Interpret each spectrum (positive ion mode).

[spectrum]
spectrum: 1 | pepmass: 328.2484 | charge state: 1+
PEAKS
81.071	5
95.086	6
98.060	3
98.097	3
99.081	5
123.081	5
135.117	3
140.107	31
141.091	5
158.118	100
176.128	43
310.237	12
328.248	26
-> C18H33NO4, [M+H]+: C1C(=O)OC(C)CCCCCCCC(=O)NC(CC(C)C)C1O or an isomer (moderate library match). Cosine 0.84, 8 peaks. Retention time: 8.9 min.
Annotated peaks: 123.081 C8H11O+; 135.117 C10H15+; 140.107 C8H14NO+; 158.118 C8H16NO2+; 176.128 C8H18NO3+; 328.248 C18H34NO4+ precursor

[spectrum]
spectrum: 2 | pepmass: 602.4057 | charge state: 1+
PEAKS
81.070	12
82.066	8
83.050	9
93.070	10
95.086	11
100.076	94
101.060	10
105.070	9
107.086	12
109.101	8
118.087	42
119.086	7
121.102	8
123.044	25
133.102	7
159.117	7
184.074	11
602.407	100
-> Tentative composition C35H56NO7+. Retention time: 8.9 min.
Annotated peaks: 81.070 C6H9+; 82.066 C5H8N+; 83.050 C5H7O+; 93.070 C7H9+; 95.086 C7H11+; 100.076 C5H10NO+; 101.060 C5H9O2+; 105.070 C8H9+; 107.086 C8H11+; 109.101 C8H13+; 118.087 C5H12NO2+; 119.086 C9H11+; 121.102 C9H13+; 123.044 C7H7O2+; 159.117 C12H15+; 184.074 C9H12O4+•; 602.407 C35H56NO7+ precursor

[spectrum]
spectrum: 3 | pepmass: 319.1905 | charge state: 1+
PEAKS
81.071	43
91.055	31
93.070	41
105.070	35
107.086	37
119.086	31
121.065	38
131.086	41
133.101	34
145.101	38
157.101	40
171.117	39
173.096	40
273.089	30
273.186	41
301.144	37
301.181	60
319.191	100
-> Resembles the [M+H]+ spectrum of 11-Ketotestosterone (CC12CCC(=O)C=C1CCC1C2C(=O)CC2(C)C(O)CCC12, m/z 303.1955); the precursor differs by +O. (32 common, 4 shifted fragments) So [M+H]+ of C19H26O4. The scaffold is a hypothesis. Retention time: 9.0 min.
Annotated peaks: 81.071 C6H9+; 91.055 C7H7+; 93.070 C7H9+; 105.070 C8H9+; 107.086 C8H11+; 119.086 C9H11+; 121.065 C8H9O+; 131.086 C10H11+; 157.101 C12H13+; 171.117 C13H15+; 173.096 C12H13O+; 319.191 C19H27O4+ precursor

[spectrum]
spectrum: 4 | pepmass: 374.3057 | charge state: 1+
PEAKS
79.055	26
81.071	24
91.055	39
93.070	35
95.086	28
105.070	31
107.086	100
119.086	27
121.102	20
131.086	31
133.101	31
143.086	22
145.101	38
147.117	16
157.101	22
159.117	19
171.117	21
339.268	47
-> Ion formula C24H40NO2+; adduct and structure open. Retention time: 8.8 min.
Annotated peaks: 79.055 C6H7+; 81.071 C6H9+; 91.055 C7H7+; 93.070 C7H9+; 95.086 C7H11+; 105.070 C8H9+; 107.086 C8H11+; 119.086 C9H11+; 121.102 C9H13+; 131.086 C10H11+; 143.086 C11H11+; 147.117 C11H15+; 157.101 C12H13+; 159.117 C12H15+; 171.117 C13H15+; 339.268 C24H35O+ loss of H2O + NH3

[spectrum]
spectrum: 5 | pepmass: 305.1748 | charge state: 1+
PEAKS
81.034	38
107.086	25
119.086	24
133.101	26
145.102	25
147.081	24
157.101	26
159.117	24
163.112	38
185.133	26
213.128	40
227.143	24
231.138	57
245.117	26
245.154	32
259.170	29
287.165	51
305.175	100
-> Ion formula C18H25O4+; adduct and structure open. Retention time: 9.0 min.
Annotated peaks: 81.034 C5H5O+; 107.086 C8H11+; 119.086 C9H11+; 147.081 C10H11O+; 157.101 C12H13+; 159.117 C12H15+; 163.112 C11H15O+; 185.133 C14H17+; 213.128 C15H17O+ loss of C3H8O3; 231.138 C15H19O2+ loss of C3H6O2; 245.117 C15H17O3+ loss of C3H8O; 245.154 C16H21O2+ loss of C2H4O2; 259.170 C17H23O2+ loss of CH2O2; 287.165 C18H23O3+ loss of H2O; 305.175 C18H25O4+ precursor

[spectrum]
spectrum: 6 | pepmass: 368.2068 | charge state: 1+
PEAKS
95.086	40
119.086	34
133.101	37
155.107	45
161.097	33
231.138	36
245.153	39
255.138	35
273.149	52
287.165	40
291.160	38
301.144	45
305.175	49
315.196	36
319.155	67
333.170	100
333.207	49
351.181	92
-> Ion formula C19H30NO6+; adduct and structure open. Retention time: 8.8 min.
Annotated peaks: 95.086 C7H11+; 119.086 C9H11+; 155.107 C9H15O2+; 161.097 C11H13O+; 231.138 C15H19O2+; 255.138 C17H19O2+; 273.149 C17H21O3+ loss of C2H9NO3; 287.165 C18H23O3+ loss of CH7NO3; 291.160 C17H23O4+ loss of C2H7NO2; 301.144 C18H21O4+ loss of CH9NO2; 305.175 C18H25O4+ loss of CH5NO2; 319.155 C18H23O5+ loss of CH7NO; 333.170 C19H25O5+ loss of H2O + NH3; 351.181 C19H27O6+ loss of NH3

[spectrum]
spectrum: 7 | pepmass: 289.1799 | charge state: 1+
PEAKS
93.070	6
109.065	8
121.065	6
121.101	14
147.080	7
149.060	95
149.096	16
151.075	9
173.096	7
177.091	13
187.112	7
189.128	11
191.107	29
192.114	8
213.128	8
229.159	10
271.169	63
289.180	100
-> Ion formula C18H25O3+; adduct and structure open. Retention time: 9.0 min.
Annotated peaks: 93.070 C7H9+; 109.065 C7H9O+; 121.065 C8H9O+; 121.101 C9H13+; 147.080 C10H11O+; 149.060 C9H9O2+; 149.096 C10H13O+; 151.075 C9H11O2+; 173.096 C12H13O+; 177.091 C11H13O2+; 187.112 C13H15O+; 189.128 C13H17O+; 191.107 C12H15O2+ loss of C6H10O; 213.128 C15H17O+ loss of C3H8O2; 229.159 C16H21O+ loss of C2H4O2; 271.169 C18H23O2+ loss of H2O; 289.180 C18H25O3+ precursor

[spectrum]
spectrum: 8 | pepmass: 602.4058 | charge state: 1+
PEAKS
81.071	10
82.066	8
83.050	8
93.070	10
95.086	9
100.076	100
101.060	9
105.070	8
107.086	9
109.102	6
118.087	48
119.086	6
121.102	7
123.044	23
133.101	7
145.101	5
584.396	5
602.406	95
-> Tentative composition C35H56NO7+. Retention time: 8.8 min.
Annotated peaks: 81.071 C6H9+; 82.066 C5H8N+; 83.050 C5H7O+; 93.070 C7H9+; 95.086 C7H11+; 100.076 C5H10NO+; 101.060 C5H9O2+; 105.070 C8H9+; 107.086 C8H11+; 109.102 C8H13+; 118.087 C5H12NO2+; 119.086 C9H11+; 121.102 C9H13+; 123.044 C7H7O2+; 584.396 C35H54NO6+ loss of H2O; 602.406 C35H56NO7+ precursor

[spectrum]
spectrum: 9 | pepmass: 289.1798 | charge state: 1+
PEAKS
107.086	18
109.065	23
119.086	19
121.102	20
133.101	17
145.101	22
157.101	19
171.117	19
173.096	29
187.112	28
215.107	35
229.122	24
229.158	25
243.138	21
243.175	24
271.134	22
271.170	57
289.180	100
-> Ion formula C18H25O3+; adduct and structure open. Retention time: 8.8 min.
Annotated peaks: 107.086 C8H11+; 109.065 C7H9O+; 119.086 C9H11+; 121.102 C9H13+; 157.101 C12H13+; 171.117 C13H15+; 173.096 C12H13O+; 187.112 C13H15O+; 215.107 C14H15O2+ loss of C4H10O; 229.122 C15H17O2+ loss of C3H8O; 243.138 C16H19O2+ loss of C2H6O; 243.175 C17H23O+ loss of CH2O2; 271.170 C18H23O2+ loss of H2O; 289.180 C18H25O3+ precursor

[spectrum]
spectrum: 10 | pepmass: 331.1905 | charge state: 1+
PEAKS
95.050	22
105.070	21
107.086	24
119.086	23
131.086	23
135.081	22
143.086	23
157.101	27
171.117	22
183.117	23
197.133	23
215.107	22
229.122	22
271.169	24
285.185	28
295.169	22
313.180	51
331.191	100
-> Ion formula C20H27O4+; adduct and structure open. Retention time: 8.9 min.
Annotated peaks: 95.050 C6H7O+; 105.070 C8H9+; 107.086 C8H11+; 119.086 C9H11+; 131.086 C10H11+; 135.081 C9H11O+; 143.086 C11H11+; 157.101 C12H13+; 171.117 C13H15+; 183.117 C14H15+; 197.133 C15H17+; 215.107 C14H15O2+; 229.122 C15H17O2+; 271.169 C18H23O2+ loss of C2H4O2; 285.185 C19H25O2+ loss of CH2O2; 313.180 C20H25O3+ loss of H2O; 331.191 C20H27O4+ precursor

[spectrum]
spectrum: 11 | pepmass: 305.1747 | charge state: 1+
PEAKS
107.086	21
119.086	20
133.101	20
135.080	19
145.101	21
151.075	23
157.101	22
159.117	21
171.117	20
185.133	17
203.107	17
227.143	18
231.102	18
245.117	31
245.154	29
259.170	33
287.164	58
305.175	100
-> Ion formula C18H25O4+; adduct and structure open. Retention time: 8.9 min.
Annotated peaks: 107.086 C8H11+; 119.086 C9H11+; 135.080 C9H11O+; 151.075 C9H11O2+; 157.101 C12H13+; 159.117 C12H15+; 171.117 C13H15+; 185.133 C14H17+; 203.107 C13H15O2+; 227.143 C16H19O+ loss of C2H6O3; 231.102 C14H15O3+ loss of C4H10O; 245.154 C16H21O2+ loss of C2H4O2; 259.170 C17H23O2+ loss of CH2O2; 287.164 C18H23O3+ loss of H2O; 305.175 C18H25O4+ precursor

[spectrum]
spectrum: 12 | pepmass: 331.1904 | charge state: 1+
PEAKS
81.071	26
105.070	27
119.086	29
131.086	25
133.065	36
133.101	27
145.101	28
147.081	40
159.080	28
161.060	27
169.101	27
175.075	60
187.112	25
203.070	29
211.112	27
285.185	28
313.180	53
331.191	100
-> Ion formula C20H27O4+; adduct and structure open. Retention time: 9.0 min.
Annotated peaks: 81.071 C6H9+; 105.070 C8H9+; 119.086 C9H11+; 131.086 C10H11+; 133.065 C9H9O+; 147.081 C10H11O+; 159.080 C11H11O+; 161.060 C10H9O2+; 169.101 C13H13+; 175.075 C11H11O2+; 187.112 C13H15O+; 203.070 C12H11O3+; 211.112 C15H15O+; 285.185 C19H25O2+ loss of CH2O2; 313.180 C20H25O3+ loss of H2O; 331.191 C20H27O4+ precursor

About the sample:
Source given for the study: environmental samples
Acquired on: Q Exactive
Preparation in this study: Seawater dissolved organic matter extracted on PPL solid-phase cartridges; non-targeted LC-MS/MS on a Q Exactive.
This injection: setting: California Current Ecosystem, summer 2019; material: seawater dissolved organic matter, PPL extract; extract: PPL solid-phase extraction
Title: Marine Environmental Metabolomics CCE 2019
